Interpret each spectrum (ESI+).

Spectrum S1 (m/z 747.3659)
{"peakList": [[70.0644, 100, "C4H8N+"], [86.0960, 37, "C5H12N+"], [116.0710, 19, "C5H10NO2+"], [120.0813, 11, "C8H10N+"], [136.0763, 15, "C8H10NO+"], [233.1285, 81, "C13H17N2O2+"], [234.1314, 10], [261.1236, 46, "C14H17N2O3+"], [262.1258, 7], [279.1335, 5, "C14H19N2O4+"], [372.1941, 5], [376.1879, 15, "C19H26N3O5+"], [469.2449, 10], [604.3106, 5]]}
Annotation?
Likely formula C39H50N6O9 ([M+H]+, ion C39H51N6O9+). Retention 10.7 min.
Candidates for C39H50N6O9 [M+H]+, with the chance of each: CC(C)CC(NC(=O)C(Cc1ccccc1)NC(=O)C1CCC(=O)N1)C(=O)N1CCCC1C(=O)NC(Cc1ccc(O)cc1)C(=O)N1CCCC1C(=O)O (in silico): 10% | none of these: 90%

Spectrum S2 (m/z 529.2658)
{"peakList": [[70.0646, 53, "C4H8N+"], [130.0653, 96, "C9H8N+"], [131.0687, 9], [158.0601, 3], [227.1176, 42, "C14H15N2O+"], [228.1187, 6], [229.1541, 17, "C11H21N2O3+"], [255.1127, 100, "C15H15N2O2+"], [256.1161, 15], [283.1088, 36, "C16H15N2O3+"], [284.1110, 5], [380.1614, 4, "C21H22N3O4+"]]}
Annotation?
Ion formula C27H37N4O7+; adduct and structure open. This ion alone may not settle the call. Retention 11.1 min.

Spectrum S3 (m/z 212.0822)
{"peakList": [[70.0630, 6], [98.0601, 7], [113.0402, 5], [140.0502, 32, "C10H6N+ loss of C2H4N2O"], [141.0442, 6, "C9H5N2+ loss of C3H5NO"], [144.0807, 5, "C10H10N+ loss of C2N2O"], [167.0605, 100, "C11H7N2+ loss of CH3NO"], [168.0635, 10], [169.0792, 7], [170.0823, 8], [185.0712, 23, "C11H9N2O+ loss of HCN"], [195.0563, 9, "C12H7N2O+ loss of NH3"], [198.0791, 5], [212.0822, 6, "precursor"]]}
Best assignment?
Likely formula C12H9N3O ([M+H]+, ion C12H10N3O+). Retention 11.4 min.

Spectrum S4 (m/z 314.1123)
{"peakList": [[70.0648, 8, "C4H8N+"], [74.0661, 8], [129.0213, 6], [138.9716, 7], [140.0497, 35, "C10H6N+"], [141.0534, 10], [167.0608, 100, "C11H7N2+"], [195.0551, 11, "C12H7N2O+"], [195.0753, 6], [213.0696, 18], [250.0965, 8, "C15H12N3O+ loss of CH2O2 + H2O"], [268.1080, 7, "C15H14N3O2+ loss of CH2O2"], [278.0978, 6], [314.1146, 7, "precursor"]]}
What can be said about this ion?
Likely formula C16H15N3O4 ([M+H]+, ion C16H16N3O4+). Retention 11.5 min.
Candidates for C16H15N3O4 [M+H]+, with the chance of each: CC(O)C(NC(=O)c1cc2c(cn1)[nH]c1ccccc12)C(=O)O: 52% | none of these: 48%

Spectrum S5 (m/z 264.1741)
{"peakList": [[91.0541, 100, "C7H7+"], [105.0698, 100, "C8H9+"], [117.0701, 89, "C9H9+"], [129.0701, 20, "C10H9+"], [155.0861, 19, "C12H11+"], [156.0889, 12], [178.0795, 18], [179.0852, 13, "C14H11+ loss of C5H11N"], [191.0855, 56, "C15H11+ loss of C4H11N"], [202.0789, 20], [203.0838, 19], [205.1015, 19, "C16H13+ loss of C3H9N"], [218.1097, 18, "C17H14+•"], [233.1323, 87, "C18H17+ loss of CH5N"]]}
What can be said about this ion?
Ion formula C19H22N+; adduct and structure open. Retention 11.6 min.

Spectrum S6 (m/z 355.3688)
{"peakList": [[67.0536, 5, "C5H7+"], [70.0638, 10], [72.0802, 100, "C4H10N+"], [73.0833, 5], [84.0806, 15, "C5H10N+"], [90.9759, 4], [123.1162, 3], [198.1294, 3], [266.2839, 6, "C18H36N+ loss of C4H11NO"], [320.3312, 43, "C22H42N+ loss of H2O + NH3"], [321.3352, 6], [337.3611, 6], [355.3734, 5]]}
Identity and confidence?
Ion formula C22H47N2O+; adduct and structure open. Retention 11.6 min.

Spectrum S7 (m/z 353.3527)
{"peakList": [[59.0475, 12], [67.0532, 13], [72.0800, 100, "C4H10N+"], [80.9477, 8], [84.0450, 9, "C4H6NO+"], [105.0715, 9], [111.0859, 11], [113.0099, 19], [123.0397, 12], [138.9364, 14], [174.0326, 9], [282.2795, 11, "C18H36NO+ loss of C4H9N"], [283.2870, 14], [336.3254, 63, "C22H42NO+ loss of NH3"]]}
What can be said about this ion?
Ion formula C22H45N2O+; adduct and structure open. Retention 11.9 min.

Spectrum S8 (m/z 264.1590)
{"peakList": [[71.0847, 15, "C5H11+"], [77.0357, 9], [79.0539, 8, "C6H7+"], [84.9613, 12], [91.0544, 21, "C7H7+"], [103.0556, 23], [105.0360, 8], [105.0490, 8], [120.0811, 100, "C8H10N+"], [141.0730, 12], [166.0868, 26, "C9H12NO2+ loss of C6H10O"], [167.9546, 9], [227.8818, 9], [231.1163, 10]]}
What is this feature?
Likely formula C15H21NO3 ([M+H]+, ion C15H22NO3+). Retention 12.1 min.
Candidates for C15H21NO3 [M+H]+, with the chance of each: 2-(4-methylpentanoylamino)-3-phenylpropanoic acid, CC(C)CCC(=O)NC(Cc1ccccc1)C(=O)O: 38% | Phe-C6:0, CCCCCC(=O)NC(Cc1ccccc1)C(=O)O: 8% | CC(C)(C)OC(=O)NC(Cc1ccccc1)C1CO1: 4% | none of these: 50%

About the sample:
Species: Pseudomonas aeruginosa
Instrument: timsTOF Pro
Preparation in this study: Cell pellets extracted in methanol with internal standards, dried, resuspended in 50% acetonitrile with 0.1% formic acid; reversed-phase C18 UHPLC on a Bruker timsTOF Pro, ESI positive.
Extract: methanol
Method: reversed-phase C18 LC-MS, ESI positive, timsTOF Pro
Time: grown to OD600 about 2
Material: bacterial cell pellet
Strain: isolate ZG316717
Medium: LB medium
Project: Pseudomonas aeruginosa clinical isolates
Keywords: Pseudomonas aeruginosa
Accession: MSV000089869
